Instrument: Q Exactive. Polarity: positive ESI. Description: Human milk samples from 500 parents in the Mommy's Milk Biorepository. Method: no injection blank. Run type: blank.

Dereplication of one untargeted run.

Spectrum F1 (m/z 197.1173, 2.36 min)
69.070 38 C5H9+
85.029 74 C4H5O2+
93.070 34 C7H9+
107.085 57 C8H11+
135.117 57 C10H15+
137.060 43 C8H9O2+
152.071 34
179.107 100 C11H15O2+
180.102 36
197.117 54 precursor
Result: Formula only (level 4): ion C11H17O3+; adduct uncertain.

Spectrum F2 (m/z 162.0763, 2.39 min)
69.034 15 C4H5O+
73.029 34 C3H5O2+
74.060 26 C3H8NO+
84.960 23
85.029 15 C4H5O2+
116.071 100 C5H10NO2+
117.055 23 C5H9O3+
134.081 42 C5H12NO3+
144.066 12 C6H10NO3+
162.077 26 precursor
Result: Composition C6H12NO4+; not identified further.

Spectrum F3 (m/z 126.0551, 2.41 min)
56.965 2
80.050 6 C5H6N+
81.034 5 C5H5O+
84.960 36
102.970 4
107.061 2
108.045 58 C6H6NO+
109.029 7 C6H5O2+
109.048 4
126.055 100 precursor
Result: Ion C6H8NO2+, likely [M+H]+ of C6H7NO2; structure open. Class: Phenols.
Ranked candidates for C6H7NO2 [M+H]+: 0.11 4-aminobenzene-1,3-diol, Nc1ccc(O)cc1O; 0.11 4-Aminocatechol, Nc1ccc(O)c(O)c1; 0.07 3-aminobenzene-1,2-diol, Nc1cccc(O)c1O; 0.05 2-aminobenzene-1,3-diol, Nc1c(O)cccc1O; 0.04 aminohydroquinone, Nc1cc(O)ccc1O; 0.62 something else

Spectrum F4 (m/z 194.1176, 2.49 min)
58.066 17 C3H8N+
89.060 20
98.060 16 C5H8NO+
126.055 6 C6H8NO2+
135.044 47 C8H7O2+
136.047 7
136.076 6 C8H10NO+
148.076 9 C9H10NO+
176.071 9
194.118 100 precursor
Result: Composition C11H16NO2+; not identified further.
Ranked candidates: 0.22 (3-carboxyphenyl)methyl-trimethylazanium, C[N+](C)(C)Cc1cccc(C(=O)O)c1 as [M]+; 0.15 (4-carboxyphenyl)methyl-trimethylazanium, C[N+](C)(C)Cc1ccc(C(=O)O)cc1 as [M]+; 0.08 1,3-Benzodioxolylbutanamine, CCC(N)Cc1ccc2c(c1)OCO2 as [M+H]+; 0.03 C[N+](C)(C)Cc1ccc2c(c1)OCO2 as [M]+ (in silico); 0.52 something else

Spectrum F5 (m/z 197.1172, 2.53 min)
69.070 39 C5H9+
85.029 61 C4H5O2+
95.086 43 C7H11+
107.086 53 C8H11+
133.101 53 C10H13+
135.117 73 C10H15+
152.071 46
163.087 51
179.107 100 C11H15O2+
197.118 84 precursor
Result: Composition C11H17O3+; not identified further.

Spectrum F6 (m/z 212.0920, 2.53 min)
81.034 25 C5H5O+
83.049 27 C5H7O+
88.076 58 C4H10NO+
109.065 40 C7H9O+
111.044 87 C6H7O2+
166.087 26 C9H12NO2+
185.071 32
194.081 49 C10H12NO3+
195.138 31
212.092 100 precursor
Result: Ion C10H14NO4+, likely [M+H]+ of C10H13NO4; structure open.

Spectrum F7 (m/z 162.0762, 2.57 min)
55.055 15 C4H7+
57.070 30 C4H9+
73.029 23 C3H5O2+
74.060 14 C3H8NO+
84.960 13
89.060 40 C4H9O2+
116.071 100 C5H10NO2+
117.055 13 C5H9O3+
134.081 23 C5H12NO3+
162.076 23 precursor
Result: Composition C6H12NO4+; not identified further.

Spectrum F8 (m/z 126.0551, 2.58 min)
56.965 2
80.050 6 C5H6N+
81.034 5 C5H5O+
84.960 38
102.970 5
107.060 3
108.044 59 C6H6NO+
109.029 6 C6H5O2+
109.048 5
126.055 100 precursor
Result: Ion C6H8NO2+, likely [M+H]+ of C6H7NO2; structure open. Class: Phenols.
Ranked candidates for C6H7NO2 [M+H]+: 0.11 4-aminobenzene-1,3-diol, Nc1ccc(O)cc1O; 0.11 4-Aminocatechol, Nc1ccc(O)c(O)c1; 0.07 3-aminobenzene-1,2-diol, Nc1cccc(O)c1O; 0.05 2-aminobenzene-1,3-diol, Nc1c(O)cccc1O; 0.04 aminohydroquinone, Nc1cc(O)ccc1O; 0.62 something else

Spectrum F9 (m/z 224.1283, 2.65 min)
58.066 11 C3H8N+
79.055 8 C6H7+
93.070 35 C7H9+
121.065 16 C8H9O+
141.959 6
149.024 6
155.975 8
165.055 33 C9H9O3+
200.972 12
224.128 100 precursor
Result: Composition C12H18NO3+; not identified further.

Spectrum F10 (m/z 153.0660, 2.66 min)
58.066 16
59.073 15
80.050 12 C5H6N+
81.034 11 C5H5O+
107.060 11 C6H7N2+
108.044 100 C6H6NO+
125.071 54 C6H9N2O+
126.055 66 C6H8NO2+
136.076 12
153.066 12 precursor
Result: Ion C7H9N2O2+, likely [M+H]+ of C7H8N2O2; structure open.

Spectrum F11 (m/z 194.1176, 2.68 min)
58.066 15 C3H8N+
59.050 7 C3H7O+
81.034 9 C5H5O+
89.060 16
98.060 9 C5H8NO+
135.044 44 C8H7O2+
148.076 6 C9H10NO+
176.071 11
178.086 6 C10H12NO2+
194.118 100 precursor
Result: Composition C11H16NO2+; not identified further.
Ranked candidates: 0.21 (3-carboxyphenyl)methyl-trimethylazanium, C[N+](C)(C)Cc1cccc(C(=O)O)c1 as [M]+; 0.15 (4-carboxyphenyl)methyl-trimethylazanium, C[N+](C)(C)Cc1ccc(C(=O)O)cc1 as [M]+; 0.08 1,3-Benzodioxolylbutanamine, CCC(N)Cc1ccc2c(c1)OCO2 as [M+H]+; 0.03 C[N+](C)(C)Cc1ccc2c(c1)OCO2 as [M]+ (in silico); 0.53 something else

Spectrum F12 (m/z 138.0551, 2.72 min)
67.055 43 C5H7+
81.070 46
82.065 46 C5H8N+
83.049 47 C5H7O+
95.049 31 C6H7O+
95.086 34
109.076 24
110.060 52 C6H8NO+
121.076 33
138.055 100 precursor
Result: Composition C7H8NO2+; not identified further.

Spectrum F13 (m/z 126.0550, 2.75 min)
56.965 2
80.050 6 C5H6N+
81.034 5 C5H5O+
84.960 39
102.970 5
107.060 3
108.044 59 C6H6NO+
109.028 5 C6H5O2+
109.048 5
126.055 100 precursor
Result: Ion C6H8NO2+, likely [M+H]+ of C6H7NO2; structure open.
Ranked candidates for C6H7NO2 [M+H]+: 0.11 4-aminobenzene-1,3-diol, Nc1ccc(O)cc1O; 0.11 4-Aminocatechol, Nc1ccc(O)c(O)c1; 0.07 3-aminobenzene-1,2-diol, Nc1cccc(O)c1O; 0.05 2-aminobenzene-1,3-diol, Nc1c(O)cccc1O; 0.04 aminohydroquinone, Nc1cc(O)ccc1O; 0.62 something else

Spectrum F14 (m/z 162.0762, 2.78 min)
55.055 18 C4H7+
57.070 32 C4H9+
69.034 12 C4H5O+
73.029 23 C3H5O2+
74.060 13 C3H8NO+
84.960 15
89.060 29 C4H9O2+
116.071 100 C5H10NO2+
134.081 30 C5H12NO3+
162.076 16 precursor
Result: Composition C6H12NO4+; not identified further.

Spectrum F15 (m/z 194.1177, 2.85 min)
58.066 17 C3H8N+
89.060 19
98.060 14 C5H8NO+
111.044 5 C6H7O2+
135.044 44 C8H7O2+
135.117 14 C10H15+
148.076 6 C9H10NO+
176.071 7
178.086 6 C10H12NO2+
194.118 100 precursor
Result: Composition C11H16NO2+; not identified further.
Ranked candidates for C11H15NO2 [M+H]+: 0.41 3,4-Methylenedioxy-N-methylamphetamine (MDMA), CNC(C)Cc1ccc2c(c1)OCO2; 0.06 1,3-Benzodioxolylbutanamine, CCC(N)Cc1ccc2c(c1)OCO2; 0.53 something else

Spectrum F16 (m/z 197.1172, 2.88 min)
81.034 45 C5H5O+
95.086 74 C7H11+
107.086 56 C8H11+
109.101 45 C8H13+
121.101 55 C9H13+
135.117 47 C10H15+
137.096 82 C9H13O+
152.071 47
179.107 100 C11H15O2+
197.117 56 precursor
Result: Formula only (level 4): ion C11H17O3+; adduct uncertain.

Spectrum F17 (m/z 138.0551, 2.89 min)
67.055 43 C5H7+
82.065 53 C5H8N+
83.049 30 C5H7O+
95.049 37 C6H7O+
109.076 34
110.060 49 C6H8NO+
111.968 20
121.076 31
122.060 19
138.055 100 precursor
Result: Composition C7H8NO2+; not identified further.

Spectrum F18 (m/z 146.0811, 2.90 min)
83.049 41 C5H7O+
85.029 30 C4H5O2+
99.044 33 C5H7O2+
100.076 100 C5H10NO+
101.060 55 C5H9O2+
110.060 33 C6H8NO+
111.044 32 C6H7O2+
123.965 100
128.107 43
146.081 89 precursor
Result: Composition C6H12NO3+; not identified further.

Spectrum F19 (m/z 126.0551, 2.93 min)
56.965 2
80.050 6 C5H6N+
81.034 4 C5H5O+
84.960 39
102.970 5
107.061 3
108.044 58 C6H6NO+
109.029 4 C6H5O2+
109.048 4
126.055 100 precursor
Result: Ion C6H8NO2+, likely [M+H]+ of C6H7NO2; structure open. Class: Phenols.
Ranked candidates for C6H7NO2 [M+H]+: 0.06 4-aminobenzene-1,3-diol, Nc1ccc(O)cc1O; 0.06 4-Aminocatechol, Nc1ccc(O)c(O)c1; 0.06 3-aminobenzene-1,2-diol, Nc1cccc(O)c1O; 0.05 2-aminobenzene-1,3-diol, Nc1c(O)cccc1O; 0.04 aminohydroquinone, Nc1cc(O)ccc1O; 0.73 something else

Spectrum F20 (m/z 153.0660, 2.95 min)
58.066 15
59.073 19
80.050 12 C5H6N+
107.060 12 C6H7N2+
108.045 100 C6H6NO+
125.071 61 C6H9N2O+
126.055 63 C6H8NO2+
130.017 12
136.076 12
153.066 15 precursor
Result: Composition C7H9N2O2+; not identified further.
